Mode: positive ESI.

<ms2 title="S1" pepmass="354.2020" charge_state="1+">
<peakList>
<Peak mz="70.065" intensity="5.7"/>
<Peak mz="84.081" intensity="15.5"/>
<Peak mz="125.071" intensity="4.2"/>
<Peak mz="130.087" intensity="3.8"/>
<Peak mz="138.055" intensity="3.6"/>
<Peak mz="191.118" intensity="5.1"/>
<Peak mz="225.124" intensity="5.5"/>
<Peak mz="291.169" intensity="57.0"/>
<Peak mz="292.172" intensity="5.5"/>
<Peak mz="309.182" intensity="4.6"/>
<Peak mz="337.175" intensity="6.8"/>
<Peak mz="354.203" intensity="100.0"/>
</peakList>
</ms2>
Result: Ion formula probably C17H28N3O5+. (p = 0.64). Retention 0.5 min.
Peak formulas, by exact mass: 70.065: C4H8N+; 84.081: C5H10N+; 125.071: C6H9N2O+; 130.087: C6H12NO2+; 138.055: C7H8NO2+; 191.118: C11H15N2O+; 291.169: C16H23N2O3+ loss of CH5NO2; 309.182: C16H25N2O4+ loss of CH3NO; 337.175: C17H25N2O5+ loss of NH3; 354.203: C17H28N3O5+ (precursor)

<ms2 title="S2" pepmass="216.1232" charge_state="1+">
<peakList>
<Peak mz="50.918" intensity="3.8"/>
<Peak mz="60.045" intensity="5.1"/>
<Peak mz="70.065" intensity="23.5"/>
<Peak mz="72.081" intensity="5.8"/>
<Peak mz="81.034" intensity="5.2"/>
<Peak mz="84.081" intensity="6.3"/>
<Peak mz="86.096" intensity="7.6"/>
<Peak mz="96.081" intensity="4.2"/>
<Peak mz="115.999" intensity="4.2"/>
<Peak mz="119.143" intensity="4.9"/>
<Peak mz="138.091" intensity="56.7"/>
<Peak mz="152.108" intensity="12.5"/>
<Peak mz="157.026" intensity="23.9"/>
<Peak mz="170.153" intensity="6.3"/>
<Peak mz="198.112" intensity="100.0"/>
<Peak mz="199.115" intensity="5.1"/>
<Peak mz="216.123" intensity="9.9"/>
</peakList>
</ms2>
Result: Level 3: related to the [M+H]+ ion of swainsonine, OC1CN2CCCC(O)C2C1O, with +C2H2O (+42.0106 Da). Formula C10H17NO4, [M+H]+. Treat the relationship as a lead only. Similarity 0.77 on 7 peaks. Retention 0.6 min.
Peak formulas, by exact mass: 60.045: C2H6NO+; 70.065: C4H8N+; 84.081: C5H10N+; 96.081: C6H10N+; 138.091: C8H12NO+ loss of C2H6O3; 152.108: C9H14NO+ loss of CH2O2 + H2O; 198.112: C10H16NO3+ loss of H2O; 216.123: C10H18NO4+ (precursor)

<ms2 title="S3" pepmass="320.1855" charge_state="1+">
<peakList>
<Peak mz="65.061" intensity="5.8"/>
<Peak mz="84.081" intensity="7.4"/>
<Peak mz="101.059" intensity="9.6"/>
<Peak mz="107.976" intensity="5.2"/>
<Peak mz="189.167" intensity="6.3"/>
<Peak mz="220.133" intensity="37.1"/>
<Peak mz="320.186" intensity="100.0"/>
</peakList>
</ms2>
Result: Composition C18H26NO4+; not identified further. (p = 0.96). Retention 2.6 min.
Peak formulas, by exact mass: 84.081: C5H10N+; 101.059: C5H9O2+; 220.133: C13H18NO2+; 320.186: C18H26NO4+ (precursor)

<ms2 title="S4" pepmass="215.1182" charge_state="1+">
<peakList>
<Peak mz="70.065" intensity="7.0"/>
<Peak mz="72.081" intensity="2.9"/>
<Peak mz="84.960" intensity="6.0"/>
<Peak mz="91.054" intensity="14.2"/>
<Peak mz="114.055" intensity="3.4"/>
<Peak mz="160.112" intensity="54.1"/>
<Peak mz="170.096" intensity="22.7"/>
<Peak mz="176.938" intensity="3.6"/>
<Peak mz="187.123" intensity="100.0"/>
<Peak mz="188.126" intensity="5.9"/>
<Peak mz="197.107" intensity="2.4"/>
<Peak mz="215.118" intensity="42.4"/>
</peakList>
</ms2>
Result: Composition C13H15N2O+; not identified further. (p = 0.97). Retention 2.8 min.
Peak formulas, by exact mass: 70.065: C4H8N+; 91.054: C7H7+; 160.112: C11H14N+ loss of C2HNO; 170.096: C12H12N+ loss of CH3NO; 187.123: C12H15N2+ loss of CO; 215.118: C13H15N2O+ (precursor)

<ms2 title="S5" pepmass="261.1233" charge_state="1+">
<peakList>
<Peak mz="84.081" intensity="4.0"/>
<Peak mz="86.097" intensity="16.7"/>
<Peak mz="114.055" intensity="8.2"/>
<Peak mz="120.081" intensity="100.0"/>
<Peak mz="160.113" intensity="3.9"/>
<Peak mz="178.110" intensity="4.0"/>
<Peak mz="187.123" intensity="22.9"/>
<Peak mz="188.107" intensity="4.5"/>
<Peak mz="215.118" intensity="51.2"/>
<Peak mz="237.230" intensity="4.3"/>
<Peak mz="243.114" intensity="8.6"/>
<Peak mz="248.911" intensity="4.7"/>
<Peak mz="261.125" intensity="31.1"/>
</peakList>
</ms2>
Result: Likely formula C14H16N2O3 ([M+H]+, ion C14H17N2O3+). Likely class: Carboxylic acids and derivatives. (p = 0.95). Retention 2.8 min.
Possible structures for C14H16N2O3 [M+H]+ (probability): 48% cyclo(-L-Phe-D-6-Hyp), O=C1C(Cc2ccccc2)N=C(O)C2(O)CCCN12; 17% 3S-hydroxylcyclo(S-Pro-S-Phe), O=C1NC(Cc2ccccc2)C(=O)N2C(O)CCC12; 9% cyclo(Phe-4-Hyp), O=C1C(Cc2ccccc2)N=C(O)C2CC(O)CN12; 26% other
Peak formulas, by exact mass: 86.097: C5H12N+; 114.055: C5H8NO2+; 120.081: C8H10N+; 187.123: C12H15N2+ loss of C2H2O3; 188.107: C12H14NO+ loss of C2H3NO2; 215.118: C13H15N2O+ loss of CH2O2; 243.114: C14H15N2O2+ loss of H2O; 261.125: C14H17N2O3+ (precursor)

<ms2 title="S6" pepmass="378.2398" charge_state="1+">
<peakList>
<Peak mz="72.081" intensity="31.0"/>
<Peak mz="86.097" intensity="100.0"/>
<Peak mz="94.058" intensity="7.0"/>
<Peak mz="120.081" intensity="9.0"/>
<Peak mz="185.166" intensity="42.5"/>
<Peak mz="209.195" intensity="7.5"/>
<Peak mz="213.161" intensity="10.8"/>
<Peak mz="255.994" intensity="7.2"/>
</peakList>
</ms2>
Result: Likely formula C20H31N3O4 ([M+H]+, ion C20H32N3O4+). (p = 0.98). Retention 3.1 min.
Possible structures for C20H31N3O4 [M+H]+ (probability): 44% Ile-Val-Phe, CCC(C)C(N)C(=O)NC(C(=O)NC(Cc1ccccc1)C(=O)O)C(C)C; 4% Leu-Val-Phe, CC(C)CC(N)C(=O)NC(C(=O)NC(Cc1ccccc1)C(=O)O)C(C)C; 3% Val-Ile-Phe, CCC(C)C(NC(=O)C(N)C(C)C)C(=O)NC(Cc1ccccc1)C(=O)O; 49% other
Peak formulas, by exact mass: 72.081: C4H10N+; 86.097: C5H12N+; 120.081: C8H10N+

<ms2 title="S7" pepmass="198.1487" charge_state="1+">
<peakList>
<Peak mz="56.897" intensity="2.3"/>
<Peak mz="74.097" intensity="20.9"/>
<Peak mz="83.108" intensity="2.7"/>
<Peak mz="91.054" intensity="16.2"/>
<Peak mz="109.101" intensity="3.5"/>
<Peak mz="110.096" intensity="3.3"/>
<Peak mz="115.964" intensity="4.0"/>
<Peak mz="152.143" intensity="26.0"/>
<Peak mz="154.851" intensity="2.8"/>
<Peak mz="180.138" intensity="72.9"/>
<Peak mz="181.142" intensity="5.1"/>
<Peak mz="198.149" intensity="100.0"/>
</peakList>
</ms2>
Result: Composition C11H20NO2+; not identified further. (p = 0.99). Retention 3.4 min.
Peak formulas, by exact mass: 74.097: C4H12N+; 91.054: C7H7+; 109.101: C8H13+ loss of C3H7NO2; 110.096: C7H12N+ loss of C4H8O2; 152.143: C10H18N+ loss of CH2O2; 180.138: C11H18NO+ loss of H2O; 198.149: C11H20NO2+ (precursor)

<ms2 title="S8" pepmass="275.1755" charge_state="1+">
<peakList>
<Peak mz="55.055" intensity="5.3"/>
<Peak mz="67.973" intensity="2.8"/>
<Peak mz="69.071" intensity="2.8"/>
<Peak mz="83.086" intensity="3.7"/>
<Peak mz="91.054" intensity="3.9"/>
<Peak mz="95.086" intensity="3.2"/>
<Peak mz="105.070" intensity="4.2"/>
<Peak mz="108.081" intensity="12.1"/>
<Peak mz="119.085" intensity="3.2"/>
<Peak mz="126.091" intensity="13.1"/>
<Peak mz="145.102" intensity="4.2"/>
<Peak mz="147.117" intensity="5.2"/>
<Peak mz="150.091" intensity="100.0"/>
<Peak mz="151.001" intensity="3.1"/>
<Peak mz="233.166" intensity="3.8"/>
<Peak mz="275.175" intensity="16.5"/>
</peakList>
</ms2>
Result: Ion formula probably C16H23N2O2+. (p = 0.73). Retention 3.7 min.
Peak formulas, by exact mass: 55.055: C4H7+; 105.070: C8H9+; 108.081: C7H10N+; 126.091: C7H12NO+; 145.102: C11H13+; 147.117: C11H15+; 150.091: C9H12NO+; 275.175: C16H23N2O2+ (precursor)

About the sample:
Sample origin: Rattus
Instrument: Q Exactive
Preparation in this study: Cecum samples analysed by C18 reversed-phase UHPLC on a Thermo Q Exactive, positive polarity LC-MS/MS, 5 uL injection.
Material: cecum
Method: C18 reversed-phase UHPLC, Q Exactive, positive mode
Dataset: SEED - Rat Cecum
